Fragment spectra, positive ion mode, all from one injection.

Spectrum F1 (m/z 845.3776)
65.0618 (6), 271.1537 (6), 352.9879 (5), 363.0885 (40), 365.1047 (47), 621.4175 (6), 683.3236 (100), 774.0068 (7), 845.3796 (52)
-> Ion C38H62NaO19+, likely [M+Na]+ of C38H62O19; structure open. (p = 0.92). Eluted at 311 s.
Peaks: 271.1537 C14H23O5+; 365.1047 C12H22NaO11+; 683.3236 C32H52NaO14+; 845.3796 precursor

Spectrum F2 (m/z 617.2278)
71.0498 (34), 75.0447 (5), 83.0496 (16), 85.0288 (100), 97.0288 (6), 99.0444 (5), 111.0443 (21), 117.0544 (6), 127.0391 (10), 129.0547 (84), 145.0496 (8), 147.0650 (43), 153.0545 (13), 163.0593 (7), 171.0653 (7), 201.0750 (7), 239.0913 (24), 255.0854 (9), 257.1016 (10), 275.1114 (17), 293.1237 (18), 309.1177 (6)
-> The ion is C24H41O18+. (p = 0.91). Eluted at 338 s.
Peaks: 71.0498 C4H7O+; 75.0447 C3H7O2+; 83.0496 C5H7O+; 85.0288 C4H5O2+; 97.0288 C5H5O2+; 99.0444 C5H7O2+; 111.0443 C6H7O2+; 117.0544 C5H9O3+; 127.0391 C6H7O3+; 129.0547 C6H9O3+; 145.0496 C6H9O4+; 147.0650 C6H11O4+; 153.0545 C8H9O3+; 163.0593 C6H11O5+; 171.0653 C8H11O4+; 201.0750 C9H13O5+; 239.0913 C12H15O5+; 255.0854 C12H15O6+; 257.1016 C12H17O6+; 275.1114 C12H19O7+; 293.1237 C12H21O8+; 309.1177 C12H21O9+

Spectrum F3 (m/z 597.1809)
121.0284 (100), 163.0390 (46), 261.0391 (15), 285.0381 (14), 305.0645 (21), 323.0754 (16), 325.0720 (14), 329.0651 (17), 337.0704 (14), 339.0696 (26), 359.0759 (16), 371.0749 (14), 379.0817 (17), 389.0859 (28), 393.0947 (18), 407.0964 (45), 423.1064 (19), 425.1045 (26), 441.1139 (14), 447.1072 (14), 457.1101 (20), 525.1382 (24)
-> Ion C27H33O15+, likely [M+H]+ of C27H32O15; structure open. (p = 0.99). Eluted at 233 s.
Peaks: 121.0284 C7H5O2+; 163.0390 C9H7O3+; 261.0391 C13H9O6+; 305.0645 C15H13O7+; 323.0754 C15H15O8+; 325.0720 C18H13O6+; 329.0651 C17H13O7+; 339.0696 C15H15O9+; 359.0759 C18H15O8+; 371.0749 C19H15O8+; 389.0859 C19H17O9+; 407.0964 C19H19O10+; 447.1072 C25H19O8+; 525.1382 C27H25O11+ (loss of H8O4)

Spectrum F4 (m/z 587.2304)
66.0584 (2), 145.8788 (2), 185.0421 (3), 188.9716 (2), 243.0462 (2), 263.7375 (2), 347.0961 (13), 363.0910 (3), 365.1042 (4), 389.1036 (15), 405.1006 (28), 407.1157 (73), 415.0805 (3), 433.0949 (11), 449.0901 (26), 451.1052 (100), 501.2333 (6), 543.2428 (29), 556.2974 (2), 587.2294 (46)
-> Ion C25H40NaO14+, likely [M+Na]+ of C25H40O14; structure open. (p = 1.00). Eluted at 343 s.
Peaks: 365.1042 C12H22NaO11+; 405.1006 C14H22NaO12+; 407.1157 C14H24NaO12+; 433.0949 C15H22NaO13+; 449.0901 C15H22NaO14+; 451.1052 C15H24NaO14+; 543.2428 C24H40NaO12+ (loss of CO2); 587.2294 precursor

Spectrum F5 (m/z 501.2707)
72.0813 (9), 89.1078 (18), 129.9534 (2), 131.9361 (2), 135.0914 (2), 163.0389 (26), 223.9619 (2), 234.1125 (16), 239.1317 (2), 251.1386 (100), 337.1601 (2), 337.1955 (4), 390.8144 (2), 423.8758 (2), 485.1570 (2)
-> The ion is C26H37N4O6+. (p = 1.00). Eluted at 158 s.
Peaks: 72.0813 C4H10N+; 89.1078 C4H13N2+; 163.0389 C9H7O3+; 234.1125 C13H16NO3+; 251.1386 C13H19N2O3+

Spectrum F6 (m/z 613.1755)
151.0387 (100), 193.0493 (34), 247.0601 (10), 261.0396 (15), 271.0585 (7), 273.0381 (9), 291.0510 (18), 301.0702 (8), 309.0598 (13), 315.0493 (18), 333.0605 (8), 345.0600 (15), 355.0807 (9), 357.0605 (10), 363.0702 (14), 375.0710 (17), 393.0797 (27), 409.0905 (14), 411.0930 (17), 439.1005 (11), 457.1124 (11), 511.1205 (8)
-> Ion C27H33O16+, likely [M+H]+ of C27H32O16; structure open. (p = 0.96). Eluted at 225 s.
Peaks: 151.0387 C8H7O3+; 193.0493 C10H9O4+; 247.0601 C13H11O5+; 261.0396 C13H9O6+; 291.0510 C14H11O7+; 301.0702 C16H13O6+; 309.0598 C14H13O8+; 315.0493 C16H11O7+; 333.0605 C16H13O8+; 345.0600 C17H13O8+; 355.0807 C19H15O7+; 357.0605 C18H13O8+; 363.0702 C17H15O9+; 375.0710 C18H15O9+; 411.0930 C18H19O11+

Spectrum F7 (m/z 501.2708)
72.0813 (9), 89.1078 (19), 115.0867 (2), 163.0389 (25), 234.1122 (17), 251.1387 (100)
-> The ion is C26H37N4O6+. (p = 0.97). Eluted at 116 s.
Peaks: 72.0813 C4H10N+; 89.1078 C4H13N2+; 163.0389 C9H7O3+; 234.1122 C13H16NO3+; 251.1387 C13H19N2O3+

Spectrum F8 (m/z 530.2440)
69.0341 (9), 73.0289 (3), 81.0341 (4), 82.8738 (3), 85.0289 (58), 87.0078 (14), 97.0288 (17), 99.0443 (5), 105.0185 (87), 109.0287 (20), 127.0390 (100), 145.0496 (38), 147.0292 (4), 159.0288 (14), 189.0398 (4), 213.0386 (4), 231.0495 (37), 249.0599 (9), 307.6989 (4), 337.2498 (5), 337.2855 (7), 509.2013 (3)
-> Ion C21H40NO14+, likely [M+NH4]+ of C21H36O14; structure open. (p = 0.95). Eluted at 306 s.
Peaks: 69.0341 C4H5O+; 85.0289 C4H5O2+; 87.0078 C3H3O3+; 97.0288 C5H5O2+; 99.0443 C5H7O2+; 105.0185 C3H5O4+; 109.0287 C6H5O2+; 127.0390 C6H7O3+; 145.0496 C6H9O4+; 159.0288 C6H7O5+; 189.0398 C7H9O6+; 213.0386 C9H9O6+; 231.0495 C9H11O7+; 249.0599 C9H13O8+

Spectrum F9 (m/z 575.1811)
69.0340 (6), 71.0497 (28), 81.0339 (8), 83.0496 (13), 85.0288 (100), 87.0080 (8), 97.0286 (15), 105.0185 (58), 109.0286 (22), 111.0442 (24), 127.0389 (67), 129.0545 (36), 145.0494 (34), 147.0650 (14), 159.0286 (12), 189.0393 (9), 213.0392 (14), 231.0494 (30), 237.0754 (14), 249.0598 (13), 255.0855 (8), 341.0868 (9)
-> Ion C21H35O18+, likely [M+H]+ of C21H34O18; structure open. (p = 0.98). Eluted at 343 s.
Peaks: 69.0340 C4H5O+; 71.0497 C4H7O+; 81.0339 C5H5O+; 83.0496 C5H7O+; 85.0288 C4H5O2+; 87.0080 C3H3O3+; 97.0286 C5H5O2+; 105.0185 C3H5O4+; 109.0286 C6H5O2+; 111.0442 C6H7O2+; 127.0389 C6H7O3+; 129.0545 C6H9O3+; 145.0494 C6H9O4+; 147.0650 C6H11O4+; 159.0286 C6H7O5+; 189.0393 C7H9O6+; 213.0392 C9H9O6+; 231.0494 C9H11O7+; 237.0754 C12H13O5+; 249.0598 C9H13O8+; 255.0855 C12H15O6+

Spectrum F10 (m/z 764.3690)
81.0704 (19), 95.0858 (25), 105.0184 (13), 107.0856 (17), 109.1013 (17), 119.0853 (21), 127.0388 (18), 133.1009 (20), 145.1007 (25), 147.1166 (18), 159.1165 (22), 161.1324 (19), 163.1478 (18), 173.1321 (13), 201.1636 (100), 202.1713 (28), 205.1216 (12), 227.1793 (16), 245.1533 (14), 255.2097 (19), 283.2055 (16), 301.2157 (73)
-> Ion C35H58NO17+, likely [M+NH4]+ of C35H54O17; structure open. (p = 0.97). Eluted at 327 s.
Peaks: 81.0704 C6H9+; 95.0858 C7H11+; 105.0184 C3H5O4+; 107.0856 C8H11+; 109.1013 C8H13+; 119.0853 C9H11+; 127.0388 C6H7O3+; 133.1009 C10H13+; 145.1007 C11H13+; 147.1166 C11H15+; 159.1165 C12H15+; 161.1324 C12H17+; 163.1478 C12H19+; 173.1321 C13H17+; 201.1636 C15H21+; 202.1713 C15H22+•; 205.1216 C13H17O2+; 227.1793 C17H23+; 245.1533 C16H21O2+; 255.2097 C19H27+; 283.2055 C20H27O+; 301.2157 C20H29O2+

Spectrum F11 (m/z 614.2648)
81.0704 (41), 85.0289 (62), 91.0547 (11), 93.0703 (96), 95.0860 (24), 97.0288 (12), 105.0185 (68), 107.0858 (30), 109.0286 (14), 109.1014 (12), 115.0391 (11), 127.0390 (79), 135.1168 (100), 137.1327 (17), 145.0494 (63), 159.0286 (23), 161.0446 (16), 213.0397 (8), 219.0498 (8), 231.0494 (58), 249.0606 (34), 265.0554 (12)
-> Ion C25H44NO16+, likely [M+NH4]+ of C25H40O16; structure open. (p = 0.91). Eluted at 276 s.
Peaks: 81.0704 C6H9+; 85.0289 C4H5O2+; 91.0547 C7H7+; 93.0703 C7H9+; 95.0860 C7H11+; 97.0288 C5H5O2+; 105.0185 C3H5O4+; 107.0858 C8H11+; 109.0286 C6H5O2+; 109.1014 C8H13+; 115.0391 C5H7O3+; 127.0390 C6H7O3+; 135.1168 C10H15+; 137.1327 C10H17+; 145.0494 C6H9O4+; 159.0286 C6H7O5+; 161.0446 C6H9O5+; 213.0397 C9H9O6+; 219.0498 C8H11O7+; 231.0494 C9H11O7+; 249.0606 C9H13O8+; 265.0554 C9H13O9+

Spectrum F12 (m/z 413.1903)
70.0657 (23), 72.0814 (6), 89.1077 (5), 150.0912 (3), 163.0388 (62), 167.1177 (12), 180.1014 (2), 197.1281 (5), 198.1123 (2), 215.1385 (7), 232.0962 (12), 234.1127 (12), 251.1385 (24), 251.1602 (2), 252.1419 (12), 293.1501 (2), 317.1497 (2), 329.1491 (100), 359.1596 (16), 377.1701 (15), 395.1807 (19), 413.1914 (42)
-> Ion C19H29N2O8+, likely [M+H]+ of C19H28N2O8; structure open. (p = 0.94). Eluted at 116 s.
Possible structures for C19H28N2O8 [M+H]+ (probability): O=C(C=Cc1ccc(O)c(O)c1)NCCCCNCC(=O)C(O)C(O)C(O)CO (in silico) 17%; none of these 83%
Peaks: 70.0657 C4H8N+; 72.0814 C4H10N+; 89.1077 C4H13N2+; 163.0388 C9H7O3+; 167.1177 C9H15N2O+; 197.1281 C10H17N2O2+; 215.1385 C10H19N2O3+; 232.0962 C13H14NO3+; 234.1127 C13H16NO3+; 251.1385 C13H19N2O3+; 329.1491 C18H21N2O4+ (loss of CH8O4); 359.1596 C19H23N2O5+ (loss of 3 H2O); 377.1701 C19H25N2O6+ (loss of 2 H2O); 395.1807 C19H27N2O7+ (loss of H2O); 413.1914 precursor

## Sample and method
Sample origin: Capsicum annuum
Instrument: Orbitrap Fusion
Setting: botanical garden, adult live plants
Material: flower
Study: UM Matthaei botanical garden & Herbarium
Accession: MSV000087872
